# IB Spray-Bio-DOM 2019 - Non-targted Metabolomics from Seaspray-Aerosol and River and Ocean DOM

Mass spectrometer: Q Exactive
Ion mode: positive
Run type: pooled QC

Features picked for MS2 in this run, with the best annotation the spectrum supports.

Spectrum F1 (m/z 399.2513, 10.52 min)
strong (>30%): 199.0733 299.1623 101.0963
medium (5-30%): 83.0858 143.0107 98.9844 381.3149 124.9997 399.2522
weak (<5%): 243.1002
[M+H]+, C18H39O7P, CCCCOCCOP(=O)(OCCOCCCC)OCCOCCCC, Tri(butoxyethyl)phosphate [level 2].
Fragment ions: 399.2522 C18H40O7P+ (precursor); 299.1623 C12H28O6P+ loss of C6H12O; 243.1002 C8H20O6P+ loss of C10H20O; 199.0733 C6H16O5P+; 143.0107 C2H8O5P+; 124.9997 C2H6O4P+; 101.0963 C6H13O+; 98.9844 H4O4P+; 83.0858 C6H11+

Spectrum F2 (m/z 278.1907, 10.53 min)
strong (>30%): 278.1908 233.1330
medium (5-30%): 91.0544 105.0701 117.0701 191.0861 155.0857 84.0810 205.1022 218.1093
[M+H]+ of Amitriptyline (C20H23N); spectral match. CN(C)CCC=C1c2ccccc2CCc2ccccc21 Isomers are not excluded.
Fragment ions: 278.1908 C20H24N+ (precursor); 233.1330 C18H17+ loss of C2H7N; 218.1093 C17H14+•; 205.1022 C16H13+ loss of C4H11N; 191.0861 C15H11+ loss of C5H13N; 155.0857 C12H11+ loss of C8H13N; 117.0701 C9H9+ loss of C11H15N; 105.0701 C8H9+ loss of C12H15N; 91.0544 C7H7+ benzyl/tropylium; 84.0810 C5H10N+ loss of C15H14

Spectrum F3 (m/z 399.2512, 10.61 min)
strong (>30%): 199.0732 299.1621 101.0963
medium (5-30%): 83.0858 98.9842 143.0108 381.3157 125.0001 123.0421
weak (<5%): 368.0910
[M+H]+ of C18H39O7P. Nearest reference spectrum Tri(butoxyethyl)phosphate, CCCCOCCOP(=O)(OCCOCCCC)OCCOCCCC; the fit is partial, so an isomer is as likely. (Organic acids and derivatives / Organic phosphoric acids and derivatives).
Fragment ions: 299.1621 C12H28O6P+ loss of C6H12O; 199.0732 C6H16O5P+; 143.0108 C2H8O5P+; 125.0001 C2H6O4P+; 101.0963 C6H13O+; 98.9842 H4O4P+; 83.0858 C6H11+

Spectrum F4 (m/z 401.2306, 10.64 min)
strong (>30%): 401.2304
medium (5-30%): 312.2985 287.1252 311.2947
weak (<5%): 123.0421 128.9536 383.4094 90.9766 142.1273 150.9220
Unknown.

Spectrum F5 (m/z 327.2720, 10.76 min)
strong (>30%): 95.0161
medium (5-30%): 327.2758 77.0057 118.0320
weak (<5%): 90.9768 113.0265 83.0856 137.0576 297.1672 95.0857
Unassigned.

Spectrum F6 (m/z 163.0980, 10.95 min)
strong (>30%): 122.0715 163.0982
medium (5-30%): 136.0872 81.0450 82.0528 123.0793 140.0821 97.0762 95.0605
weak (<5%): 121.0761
Ion formula C8H11N4+; adduct and structure open.
Fragment ions: 163.0982 C8H11N4+ (precursor); 136.0872 C7H10N3+ loss of HCN; 123.0793 C6H9N3+•; 122.0715 C6H8N3+ loss of C2H3N; 121.0761 C7H9N2+ loss of CH2N2; 97.0762 C5H9N2+ loss of C3H2N2; 95.0605 C5H7N2+ loss of C3H4N2; 81.0450 C4H5N2+ loss of C4H6N2

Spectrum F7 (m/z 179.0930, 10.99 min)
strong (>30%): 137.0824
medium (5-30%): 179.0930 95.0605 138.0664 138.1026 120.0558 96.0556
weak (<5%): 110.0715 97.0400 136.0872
Ion formula C8H11N4O+; adduct and structure open.
Fragment ions: 179.0930 C8H11N4O+ (precursor); 138.0664 C6H8N3O+ loss of C2H3N; 137.0824 C6H9N4+ loss of C2H2O; 120.0558 C6H6N3+ loss of C2H5NO; 110.0715 C5H8N3+ loss of C3H3NO; 97.0400 C4H5N2O+ loss of C4H6N2; 96.0556 C4H6N3+ loss of C4H5NO; 95.0605 C5H7N2+ loss of C3H4N2O

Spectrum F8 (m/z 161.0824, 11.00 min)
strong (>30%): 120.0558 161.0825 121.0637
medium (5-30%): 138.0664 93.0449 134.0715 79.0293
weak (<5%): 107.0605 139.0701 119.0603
Ion formula C8H9N4+; adduct and structure open.
Fragment ions: 161.0825 C8H9N4+ (precursor); 134.0715 C7H8N3+ loss of HCN; 121.0637 C6H7N3+•; 120.0558 C6H6N3+ loss of C2H3N; 93.0449 C5H5N2+ loss of C3H4N2; 79.0293 C4H3N2+ loss of C4H6N2

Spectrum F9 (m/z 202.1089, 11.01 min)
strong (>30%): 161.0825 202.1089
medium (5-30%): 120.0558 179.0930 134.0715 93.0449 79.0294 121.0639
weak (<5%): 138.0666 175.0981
Ion formula C10H12N5+; adduct and structure open.
Fragment ions: 202.1089 C10H12N5+ (precursor); 175.0981 C9H11N4+ loss of HCN; 161.0825 C8H9N4+ loss of C2H3N; 134.0715 C7H8N3+ loss of C3H4N2; 120.0558 C6H6N3+ loss of C4H6N2; 93.0449 C5H5N2+ loss of C5H7N3; 79.0294 C4H3N2+ loss of C6H9N3

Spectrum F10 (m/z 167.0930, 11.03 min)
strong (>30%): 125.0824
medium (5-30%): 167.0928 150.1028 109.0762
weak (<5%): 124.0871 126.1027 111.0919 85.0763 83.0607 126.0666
Ion C7H11N4O+, likely [M+H]+ of C7H10N4O; structure open. Likely class: Organonitrogen compounds.
Fragment ions: 167.0928 C7H11N4O+ (precursor); 125.0824 C5H9N4+ loss of C2H2O; 124.0871 C6H10N3+ loss of HNCO; 109.0762 C6H9N2+ loss of CH2N2O
Structure candidates for C7H10N4O [M+H]+, most likely first: CC(=O)Nc1nc(C)nc(C)n1 (in silico) 0.06; CC(=O)Nc1nnc(C)c(C)n1 (in silico) 0.05; N-[6-(methylamino)pyrimidin-4-yl]acetamide, CNc1cc(NC(C)=O)ncn1 0.04; something else 0.85

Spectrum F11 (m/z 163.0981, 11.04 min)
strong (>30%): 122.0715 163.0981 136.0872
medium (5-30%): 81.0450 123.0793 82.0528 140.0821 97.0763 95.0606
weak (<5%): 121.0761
Ion formula C8H11N4+; adduct and structure open.
Fragment ions: 163.0981 C8H11N4+ (precursor); 136.0872 C7H10N3+ loss of HCN; 123.0793 C6H9N3+•; 122.0715 C6H8N3+ loss of C2H3N; 97.0763 C5H9N2+ loss of C3H2N2; 95.0606 C5H7N2+ loss of C3H4N2; 81.0450 C4H5N2+ loss of C4H6N2

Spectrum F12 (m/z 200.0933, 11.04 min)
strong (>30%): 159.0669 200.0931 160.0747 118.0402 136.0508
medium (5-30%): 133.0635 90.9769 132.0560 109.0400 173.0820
Ion formula C10H10N5+; adduct and structure open.
Fragment ions: 200.0931 C10H10N5+ (precursor); 173.0820 C9H9N4+ loss of HCN; 160.0747 C8H8N4+•; 159.0669 C8H7N4+ loss of C2H3N; 133.0635 C7H7N3+•; 132.0560 C7H6N3+ loss of C3H4N2; 118.0402 C6H4N3+ loss of C4H6N2

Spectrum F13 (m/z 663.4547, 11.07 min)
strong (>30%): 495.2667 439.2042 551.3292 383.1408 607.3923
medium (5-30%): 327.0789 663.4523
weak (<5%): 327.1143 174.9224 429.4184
C42H63O4P, seen as [M+H]+. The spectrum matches Tris(2,4-di-tert-butylphenyl)phosphate, CC(C)(C)c1ccc(OP(=O)(Oc2ccc(C(C)(C)C)cc2C(C)(C)C)Oc2ccc(C(C)(C)C)cc2C(C)(C)C)c(C(C)(C)C)c1 (MSI level 2).
Fragment ions: 663.4523 C42H64O4P+ (precursor); 607.3923 C38H56O4P+ loss of C4H8; 551.3292 C34H48O4P+ loss of C8H16; 495.2667 C30H40O4P+ loss of C12H24; 439.2042 C26H32O4P+; 383.1408 C22H24O4P+

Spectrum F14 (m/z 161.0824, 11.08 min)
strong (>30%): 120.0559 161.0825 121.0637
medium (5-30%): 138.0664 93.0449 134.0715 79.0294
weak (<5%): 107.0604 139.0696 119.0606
Ion formula C8H9N4+; adduct and structure open.
Fragment ions: 161.0825 C8H9N4+ (precursor); 134.0715 C7H8N3+ loss of HCN; 121.0637 C6H7N3+•; 120.0559 C6H6N3+ loss of C2H3N; 93.0449 C5H5N2+ loss of C3H4N2; 79.0294 C4H3N2+ loss of C4H6N2

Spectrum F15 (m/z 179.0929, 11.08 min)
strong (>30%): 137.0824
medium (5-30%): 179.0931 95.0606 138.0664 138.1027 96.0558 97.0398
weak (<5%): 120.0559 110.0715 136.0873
Ion formula C8H11N4O+; adduct and structure open.
Fragment ions: 179.0931 C8H11N4O+ (precursor); 138.0664 C6H8N3O+ loss of C2H3N; 137.0824 C6H9N4+ loss of C2H2O; 120.0559 C6H6N3+ loss of C2H5NO; 110.0715 C5H8N3+ loss of C3H3NO; 97.0398 C4H5N2O+ loss of C4H6N2; 96.0558 C4H6N3+ loss of C4H5NO; 95.0606 C5H7N2+ loss of C3H4N2O

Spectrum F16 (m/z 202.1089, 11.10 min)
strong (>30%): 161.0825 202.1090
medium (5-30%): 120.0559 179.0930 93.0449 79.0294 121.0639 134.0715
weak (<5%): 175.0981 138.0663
Ion formula C10H12N5+; adduct and structure open.
Fragment ions: 202.1090 C10H12N5+ (precursor); 175.0981 C9H11N4+ loss of HCN; 161.0825 C8H9N4+ loss of C2H3N; 134.0715 C7H8N3+ loss of C3H4N2; 120.0559 C6H6N3+ loss of C4H6N2; 93.0449 C5H5N2+ loss of C5H7N3; 79.0294 C4H3N2+ loss of C6H9N3

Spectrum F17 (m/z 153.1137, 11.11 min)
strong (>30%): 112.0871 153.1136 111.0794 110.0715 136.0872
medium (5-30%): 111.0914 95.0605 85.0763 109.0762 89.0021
Ion formula C7H13N4+; adduct and structure open.
Fragment ions: 153.1136 C7H13N4+ (precursor); 136.0872 C7H10N3+ loss of NH3; 112.0871 C5H10N3+ loss of C2H3N; 111.0914 C6H11N2+ loss of CH2N2; 110.0715 C5H8N3+ loss of C2H5N; 109.0762 C6H9N2+ loss of CH4N2; 95.0605 C5H7N2+ loss of C2H6N2; 85.0763 C4H9N2+ loss of C3H4N2

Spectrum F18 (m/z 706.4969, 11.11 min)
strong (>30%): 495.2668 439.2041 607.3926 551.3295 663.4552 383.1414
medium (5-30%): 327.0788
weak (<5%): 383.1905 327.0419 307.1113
No annotation.

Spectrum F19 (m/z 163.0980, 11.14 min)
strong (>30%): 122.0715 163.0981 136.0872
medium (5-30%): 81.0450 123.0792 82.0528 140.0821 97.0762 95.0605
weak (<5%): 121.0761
Ion formula C8H11N4+; adduct and structure open.
Fragment ions: 163.0981 C8H11N4+ (precursor); 136.0872 C7H10N3+ loss of HCN; 123.0792 C6H9N3+•; 122.0715 C6H8N3+ loss of C2H3N; 97.0762 C5H9N2+ loss of C3H2N2; 95.0605 C5H7N2+ loss of C3H4N2; 81.0450 C4H5N2+ loss of C4H6N2

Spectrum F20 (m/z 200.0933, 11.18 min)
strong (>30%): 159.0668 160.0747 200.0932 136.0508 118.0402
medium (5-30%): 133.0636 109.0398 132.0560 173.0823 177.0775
Ion formula C10H10N5+; adduct and structure open.
Fragment ions: 200.0932 C10H10N5+ (precursor); 173.0823 C9H9N4+ loss of HCN; 160.0747 C8H8N4+•; 159.0668 C8H7N4+ loss of C2H3N; 133.0636 C7H7N3+•; 132.0560 C7H6N3+ loss of C3H4N2; 118.0402 C6H4N3+ loss of C4H6N2
